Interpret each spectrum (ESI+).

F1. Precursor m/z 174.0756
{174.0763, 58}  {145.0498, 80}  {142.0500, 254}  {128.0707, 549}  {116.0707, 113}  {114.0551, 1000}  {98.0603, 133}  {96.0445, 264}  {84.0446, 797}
Ion formula C7H12NO4+; adduct and structure open. RT = 6.1 min.
Annotated peaks: 174.0763 = C7H12NO4+ precursor | 145.0498 = C6H9O4+ (loss of CH3N) | 128.0707 = C6H10NO2+ (loss of CH2O2) | 116.0707 = C5H10NO2+ (loss of C2H2O2) | 114.0551 = C5H8NO2+ (loss of C2H4O2) | 98.0603 = C5H8NO+ (loss of C2H4O3) | 96.0445 = C5H6NO+ (loss of C2H6O3) | 84.0446 = C4H6NO+ (loss of C3H6O3)

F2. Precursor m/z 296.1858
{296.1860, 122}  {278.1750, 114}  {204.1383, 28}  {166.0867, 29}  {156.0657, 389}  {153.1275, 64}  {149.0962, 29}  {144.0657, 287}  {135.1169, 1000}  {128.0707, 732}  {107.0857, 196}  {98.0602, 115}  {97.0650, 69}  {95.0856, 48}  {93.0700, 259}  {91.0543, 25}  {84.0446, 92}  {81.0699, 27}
Ion formula C16H26NO4+; adduct and structure open. RT = 6.4 min.
Annotated peaks: 296.1860 = C16H26NO4+ precursor | 278.1750 = C16H24NO3+ (loss of H2O) | 156.0657 = C7H10NO3+ | 153.1275 = C10H17O+ | 144.0657 = C6H10NO3+ | 135.1169 = C10H15+ | 128.0707 = C6H10NO2+ | 107.0857 = C8H11+ | 98.0602 = C5H8NO+ | 97.0650 = C6H9O+ | 95.0856 = C7H11+ | 93.0700 = C7H9+ | 84.0446 = C4H6NO+

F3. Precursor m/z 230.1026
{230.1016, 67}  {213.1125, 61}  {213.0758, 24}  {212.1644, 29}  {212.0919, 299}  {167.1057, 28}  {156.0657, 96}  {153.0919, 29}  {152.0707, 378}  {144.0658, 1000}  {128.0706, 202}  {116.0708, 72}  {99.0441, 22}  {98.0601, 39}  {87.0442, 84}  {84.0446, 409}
Ion formula C10H16NO5+; adduct and structure open. Class: Carboxylic acids and derivatives. RT = 6.2 min.
Annotated peaks: 230.1016 = C10H16NO5+ precursor | 212.0919 = C10H14NO4+ (loss of H2O) | 156.0657 = C7H10NO3+ (loss of C3H6O2) | 152.0707 = C8H10NO2+ (loss of C2H6O3) | 144.0658 = C6H10NO3+ (loss of C4H6O2) | 128.0706 = C6H10NO2+ | 116.0708 = C5H10NO2+ | 87.0442 = C4H7O2+ | 84.0446 = C4H6NO+

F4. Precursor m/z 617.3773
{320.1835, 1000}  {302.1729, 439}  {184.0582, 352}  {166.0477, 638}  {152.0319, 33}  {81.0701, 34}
Ion C32H54N2NaO8+, likely [2M+Na]+ of C16H27NO4; structure open. Class: Carboxylic acids and derivatives. This ion alone may not settle the call. RT = 6.1 min.
Annotated peaks: 320.1835 = C16H27NNaO4+ | 302.1729 = C16H25NNaO3+ | 184.0582 = C6H11NNaO4+ | 166.0477 = C6H9NNaO3+

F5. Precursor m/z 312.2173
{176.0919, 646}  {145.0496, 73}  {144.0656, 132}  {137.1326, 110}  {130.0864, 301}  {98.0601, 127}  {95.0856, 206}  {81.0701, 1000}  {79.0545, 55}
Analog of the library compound (CC(C)=CCCC(C)=CCNC(CCCC(=O)O)C(=O)O); mass difference +14.0157, +CH2. (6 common, 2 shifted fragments) Formula C17H29NO4, [M+H]+. Probably one more CH2 (methylated form or homolog); the site is not known. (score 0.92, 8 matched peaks). RT = 6.4 min.
Annotated peaks: 176.0919 = C7H14NO4+ | 145.0496 = C6H9O4+ | 144.0656 = C6H10NO3+ | 137.1326 = C10H17+ | 130.0864 = C6H12NO2+ | 98.0601 = C5H8NO+ | 95.0856 = C7H11+ | 81.0701 = C6H9+ | 79.0545 = C6H7+

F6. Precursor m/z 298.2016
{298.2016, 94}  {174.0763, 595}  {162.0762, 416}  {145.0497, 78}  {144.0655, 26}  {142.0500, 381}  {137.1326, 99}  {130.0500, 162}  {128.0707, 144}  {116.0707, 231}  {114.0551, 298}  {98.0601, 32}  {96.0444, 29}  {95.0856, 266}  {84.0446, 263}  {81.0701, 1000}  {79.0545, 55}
Ion C16H28NO4+, likely [M+H]+ of C16H27NO4; structure open. Class: Carboxylic acids and derivatives. RT = 6.2 min.
Possible structures for C16H27NO4 [M+H]+ (probability): COC(=O)CCC(NCC=C(C)CCC=C(C)C)C(=O)O (in silico), p=0.16 | none of these, p=0.84
Annotated peaks: 298.2016 = C16H28NO4+ precursor | 174.0763 = C7H12NO4+ | 162.0762 = C6H12NO4+ | 145.0497 = C6H9O4+ | 137.1326 = C10H17+ | 128.0707 = C6H10NO2+ | 116.0707 = C5H10NO2+ | 114.0551 = C5H8NO2+ | 95.0856 = C7H11+ | 84.0446 = C4H6NO+ | 81.0701 = C6H9+ | 79.0545 = C6H7+

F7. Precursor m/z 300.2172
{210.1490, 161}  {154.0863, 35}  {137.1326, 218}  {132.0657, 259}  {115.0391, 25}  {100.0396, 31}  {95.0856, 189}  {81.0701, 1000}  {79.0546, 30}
Ion C16H30NO4+, likely [M+H]+ of C16H29NO4; structure open. RT = 6.4 min.
Possible structures for C16H29NO4 [M+H]+ (probability): COC(CC(NCC=C(C)CCC=C(C)C)C(=O)O)OC (in silico), p=0.16 | none of these, p=0.84
Annotated peaks: 210.1490 = C12H20NO2+ (loss of C4H10O2) | 137.1326 = C10H17+ | 132.0657 = C5H10NO3+ | 95.0856 = C7H11+ | 81.0701 = C6H9+

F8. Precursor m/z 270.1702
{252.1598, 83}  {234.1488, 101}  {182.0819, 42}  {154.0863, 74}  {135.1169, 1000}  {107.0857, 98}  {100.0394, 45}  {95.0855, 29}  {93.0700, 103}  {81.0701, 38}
Ion formula C14H24NO4+; adduct and structure open. RT = 6.1 min.
Annotated peaks: 252.1598 = C14H22NO3+ (loss of H2O) | 234.1488 = C14H20NO2+ (loss of 2 H2O) | 182.0819 = C9H12NO3+ (loss of C5H12O) | 154.0863 = C8H12NO2+ | 135.1169 = C10H15+ | 107.0857 = C8H11+ | 100.0394 = C4H6NO2+ | 93.0700 = C7H9+

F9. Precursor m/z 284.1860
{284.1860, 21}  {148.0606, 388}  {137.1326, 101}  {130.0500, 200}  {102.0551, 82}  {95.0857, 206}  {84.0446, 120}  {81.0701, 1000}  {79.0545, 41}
N-geranyl-L-glutamic acid, C15H26NO4, [M]+, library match (level 2). SMILES CC(C)=CCCC(C)=CC[NH2+]C(CCC(=O)O)C(=O)O. (Organic acids and derivatives / Carboxylic acids and derivatives). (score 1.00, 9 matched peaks). RT = 6.3 min.
Annotated peaks: 284.1860 = C15H26NO4+ precursor | 148.0606 = C5H10NO4+ | 137.1326 = C10H17+ (piece *CC=C(C)CCC=C(C)C) | 102.0551 = C4H8NO2+ | 95.0857 = C7H11+ | 84.0446 = C4H6NO+ | 81.0701 = C6H9+ | 79.0545 = C6H7+

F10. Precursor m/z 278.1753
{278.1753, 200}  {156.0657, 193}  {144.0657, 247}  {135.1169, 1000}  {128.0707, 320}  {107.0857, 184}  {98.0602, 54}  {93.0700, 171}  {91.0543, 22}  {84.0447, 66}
Ion formula C16H24NO3+; adduct and structure open. Class: Carboxylic acids and derivatives. RT = 6.4 min.
Annotated peaks: 278.1753 = C16H24NO3+ precursor | 156.0657 = C7H10NO3+ | 144.0657 = C6H10NO3+ | 135.1169 = C10H15+ | 128.0707 = C6H10NO2+ | 107.0857 = C8H11+ | 98.0602 = C5H8NO+ | 93.0700 = C7H9+ | 84.0447 = C4H6NO+

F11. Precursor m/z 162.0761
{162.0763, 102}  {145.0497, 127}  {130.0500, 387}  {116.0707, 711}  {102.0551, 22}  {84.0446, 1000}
Putatively Glutamic acid gamma methyl ester (C6H11NO4, [M+H]+): COC(=O)CCC(N)C(=O)O. RT = 6.1 min.
Annotated peaks: 162.0763 = C6H12NO4+ precursor | 145.0497 = C6H9O4+ (loss of NH3) | 116.0707 = C5H10NO2+ (loss of CH2O2) | 102.0551 = C4H8NO2+ (piece *CCC(N)C(=O)O) | 84.0446 = C4H6NO+ (loss of C2H6O3)

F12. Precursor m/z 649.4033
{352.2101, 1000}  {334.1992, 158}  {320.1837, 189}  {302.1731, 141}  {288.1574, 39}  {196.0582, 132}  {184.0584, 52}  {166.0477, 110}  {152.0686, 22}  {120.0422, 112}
Unknown. RT = 6.1 min

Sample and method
Instrument: Q Exactive
Material: L-NGG
Run type: standard
Method: Q Exactive LC-MS
Project: 220420 PlumesBlooms EnvMetabOrbi
MassIVE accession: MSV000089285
